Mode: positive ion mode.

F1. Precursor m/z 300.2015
89.0601;0.531 C4H9O2+ (piece *CCOCCO)
133.0858;0.411 C6H13O3+ (piece *CCOCCOCCO)
177.1118;0.149
283.1747;1.000 C12H27O7+
Which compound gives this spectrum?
Best structure, with high confidence: Hexaethylene glycol, OCCOCCOCCOCCOCCOCCO (C12H26O7, [M+NH4]+). Estimated probability 0.93. RT 1308 s.
Chance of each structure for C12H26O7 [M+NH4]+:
  Hexaethylene glycol, OCCOCCOCCOCCOCCOCCO, p=93%
  something else, p=7%

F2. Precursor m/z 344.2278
89.0601;0.620 C4H9O2+ (piece *CCOCCO)
133.0859;0.503 C6H13O3+ (piece *CCOCCOCCO)
177.1121;0.122 C8H17O4+ (piece *CCOCCOCCOCCO)
327.2009;1.000 C14H31O8+
344.2279;0.090 precursor
What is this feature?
Best structure, with high confidence: heptaethylene glycol, OCCOCCOCCOCCOCCOCCOCCO (C14H30O8, [M+NH4]+). Estimated probability 0.95. RT 1282 s.
Chance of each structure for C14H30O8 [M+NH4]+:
  heptaethylene glycol, OCCOCCOCCOCCOCCOCCOCCO, p=95%
  something else, p=5%

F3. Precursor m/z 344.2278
89.0601;0.635 C4H9O2+ (piece *CCOCCO)
133.0859;0.521 C6H13O3+ (piece *CCOCCOCCO)
177.1120;0.132 C8H17O4+ (piece *CCOCCOCCOCCO)
327.2008;1.000 C14H31O8+
344.2291;0.073 precursor
Best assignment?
Best structure, with high confidence: heptaethylene glycol, OCCOCCOCCOCCOCCOCCOCCO (C14H30O8, [M+NH4]+). Likely class: Organooxygen compounds. Estimated probability 0.95. RT 1257 s.
Chance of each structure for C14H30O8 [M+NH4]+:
  heptaethylene glycol, OCCOCCOCCOCCOCCOCCOCCO, p=95%
  something else, p=5%

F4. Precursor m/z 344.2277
89.0601;0.540 C4H9O2+ (piece *CCOCCO)
129.9880;0.044
133.0859;0.470 C6H13O3+ (piece *CCOCCOCCO)
177.1120;0.123 C8H17O4+ (piece *CCOCCOCCOCCO)
327.2009;1.000 C14H31O8+
344.2274;0.104 precursor
What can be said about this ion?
Best structure, with high confidence: heptaethylene glycol, OCCOCCOCCOCCOCCOCCOCCO (C14H30O8, [M+NH4]+). Likely class: Organooxygen compounds. Estimated probability 0.94. RT 1303 s.
Chance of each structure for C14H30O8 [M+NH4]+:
  heptaethylene glycol, OCCOCCOCCOCCOCCOCCOCCO, p=94%
  something else, p=6%

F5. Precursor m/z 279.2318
67.0548;0.334 C5H7+
69.0704;0.062 C5H9+
81.0703;0.559 C6H9+
83.0860;0.050 C6H11+
95.0858;0.593 C7H11+
97.1014;0.040 C7H13+
107.0856;0.047 C8H11+
109.1014;0.281 C8H13+
121.1014;0.047 C9H13+
123.1168;0.240 C9H15+
135.1166;0.057 C10H15+
137.1323;0.228 C10H17+
149.0231;0.117
149.1322;0.049 C11H17+
151.1480;0.097 C11H19+
159.1167;0.051
163.1116;0.038 C11H15O+
173.1324;0.082
177.1273;0.049 C12H17O+
181.1222;0.044 C11H17O2+
187.1478;0.046
191.1431;0.038 C13H19O+
195.1375;0.067 C12H19O2+
209.1533;0.102 C13H21O2+
223.1693;0.084 C14H23O2+
243.2095;0.048
261.2210;0.066 C18H29O+
279.2315;1.000 precursor
Which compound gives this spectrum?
Ion formula C18H31O2+; adduct and structure open. Estimated probability 1.00. RT 1260 s.

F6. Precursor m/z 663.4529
439.2029;0.273 C26H32O4P+
495.2653;1.000 C30H40O4P+
551.3281;0.302 C34H48O4P+
607.3901;0.387 C38H56O4P+
663.4522;0.590 precursor
Identity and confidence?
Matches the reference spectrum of Tris(2,4-di-tert-butylphenyl)phosphate. Formula C42H63O4P, ion [M+H]+, structure CC(C)(C)c1ccc(OP(=O)(Oc2ccc(C(C)(C)C)cc2C(C)(C)C)Oc2ccc(C(C)(C)C)cc2C(C)(C)C)c(C(C)(C)C)c1. Isomers are not excluded. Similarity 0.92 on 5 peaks. RT 1267 s.

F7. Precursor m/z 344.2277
89.0601;0.611 C4H9O2+ (piece *CCOCCO)
133.0858;0.427 C6H13O3+ (piece *CCOCCOCCO)
177.1117;0.128 C8H17O4+ (piece *CCOCCOCCOCCO)
327.2009;1.000 C14H31O8+
344.2280;0.089 precursor
What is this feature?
Best structure, with high confidence: heptaethylene glycol, OCCOCCOCCOCCOCCOCCOCCO (C14H30O8, [M+NH4]+). Likely class: Organooxygen compounds. Estimated probability 0.94. RT 1314 s.
Chance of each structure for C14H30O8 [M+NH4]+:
  heptaethylene glycol, OCCOCCOCCOCCOCCOCCOCCO, p=94%
  something else, p=6%

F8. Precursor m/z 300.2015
89.0601;0.543 C4H9O2+ (piece *CCOCCO)
133.0859;0.407 C6H13O3+ (piece *CCOCCOCCO)
177.1120;0.150
283.1748;1.000 C12H27O7+
Annotation?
Best structure, with high confidence: Hexaethylene glycol, OCCOCCOCCOCCOCCOCCO (C12H26O7, [M+NH4]+). Likely class: Organooxygen compounds. Estimated probability 0.94. RT 1297 s.
Chance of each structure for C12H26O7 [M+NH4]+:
  Hexaethylene glycol, OCCOCCOCCOCCOCCOCCO, p=94%
  something else, p=6%

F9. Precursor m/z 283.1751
89.0601;1.000 C4H9O2+ (piece *CCOCCO)
130.0862;0.041
133.0859;0.576 C6H13O3+ (piece *CCOCCOCCO)
177.1118;0.174 C8H17O4+ (piece *CCOCCOCCOCCO)
239.1488;0.041 C10H23O6+
283.1745;0.307 precursor
Best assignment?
[M+H]+ of Hexaethylene glycol (C12H26O7); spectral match. OCCOCCOCCOCCOCCOCCO Stereochemistry is not determined. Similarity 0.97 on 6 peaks. RT 1290 s.

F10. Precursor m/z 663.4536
439.2028;0.294 C26H32O4P+
495.2655;1.000 C30H40O4P+
551.3281;0.353 C34H48O4P+
607.3904;0.398 C38H56O4P+
663.4525;0.679 precursor
What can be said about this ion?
Level 2: Tris(2,4-di-tert-butylphenyl)phosphate | C42H63O4P | [M+H]+ | CC(C)(C)c1ccc(OP(=O)(Oc2ccc(C(C)(C)C)cc2C(C)(C)C)Oc2ccc(C(C)(C)C)cc2C(C)(C)C)c(C(C)(C)C)c1. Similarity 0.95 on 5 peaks. RT 1288 s.

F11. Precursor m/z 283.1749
89.0601;1.000 C4H9O2+ (piece *CCOCCO)
133.0858;0.627 C6H13O3+ (piece *CCOCCOCCO)
177.1119;0.166 C8H17O4+ (piece *CCOCCOCCOCCO)
283.1749;0.316 precursor
Identity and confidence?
Neutral formula C12H26O7 ([M+H]+); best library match Hexaethylene glycol, SMILES OCCOCCOCCOCCOCCOCCO. Regioisomers cannot be ruled out by MS2. RT 1302 s.

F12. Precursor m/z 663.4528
439.2027;0.298 C26H32O4P+
495.2652;1.000 C30H40O4P+
551.3281;0.321 C34H48O4P+
607.3903;0.416 C38H56O4P+
663.4516;0.689 precursor
Annotation?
[M+H]+ of Tris(2,4-di-tert-butylphenyl)phosphate (C42H63O4P); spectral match. CC(C)(C)c1ccc(OP(=O)(Oc2ccc(C(C)(C)C)cc2C(C)(C)C)Oc2ccc(C(C)(C)C)cc2C(C)(C)C)c(C(C)(C)C)c1. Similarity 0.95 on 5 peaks. RT 1278 s.

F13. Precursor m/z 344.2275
89.0600;0.462 C4H9O2+ (piece *CCOCCO)
133.0858;0.417 C6H13O3+ (piece *CCOCCOCCO)
177.1118;0.121 C8H17O4+ (piece *CCOCCOCCOCCO)
327.2007;1.000 C14H31O8+
344.2289;0.101 precursor
Identity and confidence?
Best structure, with high confidence: heptaethylene glycol, OCCOCCOCCOCCOCCOCCOCCO (C14H30O8, [M+NH4]+). Estimated probability 0.94. RT 1271 s.
Chance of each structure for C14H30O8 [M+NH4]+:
  heptaethylene glycol, OCCOCCOCCOCCOCCOCCOCCO, p=94%
  something else, p=6%

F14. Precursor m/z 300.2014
89.0601;0.587 C4H9O2+ (piece *CCOCCO)
133.0858;0.438 C6H13O3+ (piece *CCOCCOCCO)
177.1120;0.156
283.1747;1.000 C12H27O7+
Identity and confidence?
Best structure, with high confidence: Hexaethylene glycol, OCCOCCOCCOCCOCCOCCO (C12H26O7, [M+NH4]+). Estimated probability 0.94. RT 1275 s.
Chance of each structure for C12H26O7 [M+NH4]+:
  Hexaethylene glycol, OCCOCCOCCOCCOCCOCCO, p=94%
  something else, p=6%

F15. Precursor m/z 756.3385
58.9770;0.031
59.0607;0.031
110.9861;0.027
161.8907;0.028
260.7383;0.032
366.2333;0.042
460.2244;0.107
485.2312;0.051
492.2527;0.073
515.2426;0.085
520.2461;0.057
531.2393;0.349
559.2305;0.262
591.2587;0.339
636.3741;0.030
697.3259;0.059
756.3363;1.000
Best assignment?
Unknown. RT 1265 s.

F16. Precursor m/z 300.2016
89.0601;0.644 C4H9O2+ (piece *CCOCCO)
133.0859;0.456 C6H13O3+ (piece *CCOCCOCCO)
177.1120;0.146
283.1747;1.000 C12H27O7+
Identity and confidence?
Best structure, with high confidence: Hexaethylene glycol, OCCOCCOCCOCCOCCOCCO (C12H26O7, [M+NH4]+). Likely class: Organooxygen compounds. Estimated probability 0.94. RT 1286 s.
Chance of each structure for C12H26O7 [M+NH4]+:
  Hexaethylene glycol, OCCOCCOCCOCCOCCOCCO, p=94%
  something else, p=6%

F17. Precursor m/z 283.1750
89.0601;1.000 C4H9O2+ (piece *CCOCCO)
130.0864;0.044
133.0858;0.620 C6H13O3+ (piece *CCOCCOCCO)
177.1120;0.185 C8H17O4+ (piece *CCOCCOCCOCCO)
239.1480;0.044 C10H23O6+
283.1748;0.340 precursor
Identity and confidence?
Level 2: Hexaethylene glycol | C12H26O7 | [M+H]+ | OCCOCCOCCOCCOCCOCCO. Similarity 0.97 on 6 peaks. RT 1314 s.

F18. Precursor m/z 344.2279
89.0601;0.634 C4H9O2+ (piece *CCOCCO)
133.0859;0.520 C6H13O3+ (piece *CCOCCOCCO)
177.1120;0.131 C8H17O4+ (piece *CCOCCOCCOCCO)
327.2009;1.000 C14H31O8+
344.2286;0.084 precursor
What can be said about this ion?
Best structure, with high confidence: heptaethylene glycol, OCCOCCOCCOCCOCCOCCOCCO (C14H30O8, [M+NH4]+). Likely class: Organooxygen compounds. Estimated probability 0.95. RT 1293 s.
Chance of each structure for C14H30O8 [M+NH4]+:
  heptaethylene glycol, OCCOCCOCCOCCOCCOCCOCCO, p=95%
  something else, p=5%

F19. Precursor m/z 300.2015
89.0601;0.649 C4H9O2+ (piece *CCOCCO)
133.0858;0.427 C6H13O3+ (piece *CCOCCOCCO)
177.1119;0.172
283.1745;1.000 C12H27O7+
Identity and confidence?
Best structure, with high confidence: Hexaethylene glycol, OCCOCCOCCOCCOCCOCCO (C12H26O7, [M+NH4]+). Estimated probability 0.94. RT 1257 s.
Chance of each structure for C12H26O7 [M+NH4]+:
  Hexaethylene glycol, OCCOCCOCCOCCOCCOCCO, p=94%
  something else, p=6%

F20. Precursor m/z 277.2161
55.0548;0.028 C4H7+
67.0548;0.059 C5H7+
69.0705;0.039 C5H9+
71.0861;0.042 C5H11+
79.0548;0.096 C6H7+
81.0704;0.097 C6H9+
83.0860;0.036 C6H11+
93.0702;0.186 C7H9+
95.0859;0.090 C7H11+
97.1014;0.036 C7H13+
99.0805;0.035 C6H11O+
105.0700;0.029 C8H9+
107.0858;0.171 C8H11+
109.1013;0.065 C8H13+
119.0854;0.034 C9H11+
121.1012;0.270 C9H13+
133.1008;0.052 C10H13+
135.1167;0.335 C10H15+
137.0596;0.025 C8H9O2+
147.1165;0.047 C11H15+
149.1324;0.166 C11H17+
161.1324;0.047 C12H17+
163.1480;0.053 C12H19+
179.1428;0.063 C12H19O+
221.1534;0.025 C14H21O2+
235.1682;0.036
259.2049;0.037 C18H27O+
277.2159;1.000 precursor
What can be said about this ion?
Ion formula C18H29O2+; adduct and structure open. Estimated probability 1.00. RT 1261 s.

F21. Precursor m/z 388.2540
89.0601;0.710 C4H9O2+ (piece *CCOCCO)
133.0858;0.522 C6H13O3+ (piece *CCOCCOCCO)
177.1117;0.166 C8H17O4+ (piece *CCOCCOCCOCCO)
371.2270;1.000 C16H35O9+
388.2541;0.138 precursor
What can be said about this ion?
Best structure, with high confidence: Octaethylene glycol, OCCOCCOCCOCCOCCOCCOCCOCCO (C16H34O9, [M+NH4]+). Estimated probability 0.92. RT 1306 s.
Chance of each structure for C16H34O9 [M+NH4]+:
  Octaethylene glycol, OCCOCCOCCOCCOCCOCCOCCOCCO, p=92%
  something else, p=8%

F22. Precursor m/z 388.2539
89.0601;0.698 C4H9O2+ (piece *CCOCCO)
133.0859;0.509 C6H13O3+ (piece *CCOCCOCCO)
177.1122;0.181 C8H17O4+ (piece *CCOCCOCCOCCO)
371.2272;1.000 C16H35O9+
388.2528;0.170 precursor
Identity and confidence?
Best structure, with high confidence: Octaethylene glycol, OCCOCCOCCOCCOCCOCCOCCOCCO (C16H34O9, [M+NH4]+). Likely class: Organooxygen compounds. Estimated probability 0.92. RT 1294 s.
Chance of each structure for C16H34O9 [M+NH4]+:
  Octaethylene glycol, OCCOCCOCCOCCOCCOCCOCCOCCO, p=92%
  something else, p=8%

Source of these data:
Organism: Solanum
Mass spectrometer: Q Exactive Plus
Preparation in this study: Herbarium plant material extracted; LC-MS/MS on Q Exactive Plus in positive mode.
Method: positive mode, Q Exactive Plus
Material: herbarium plant specimen
Title: RFA Herbarium Solanum samples 2018
